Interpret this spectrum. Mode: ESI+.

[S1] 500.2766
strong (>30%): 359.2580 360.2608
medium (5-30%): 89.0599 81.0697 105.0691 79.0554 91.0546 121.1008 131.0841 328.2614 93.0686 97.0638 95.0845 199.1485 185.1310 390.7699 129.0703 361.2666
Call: [M+H]+ of LPE 20:5, C25H42NO7P (rule-based lipid annotation). Retention 1.1 min.
Fragment ions: 359.2580 C23H35O3+ | 199.1485 C15H19+ | 129.0703 C10H9+ | 121.1008 C9H13+ | 105.0691 C8H9+ | 97.0638 C6H9O+ | 95.0845 C7H11+ | 91.0546 C7H7+ | 81.0697 C6H9+

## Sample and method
Organism or sample type: Tunicata
Instrument: 6545 Q-TOF LC/MS
Preparation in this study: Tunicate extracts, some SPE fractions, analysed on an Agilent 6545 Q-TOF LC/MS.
Material: tunicate
Method: Agilent 6545 Q-TOF LC/MS
Title: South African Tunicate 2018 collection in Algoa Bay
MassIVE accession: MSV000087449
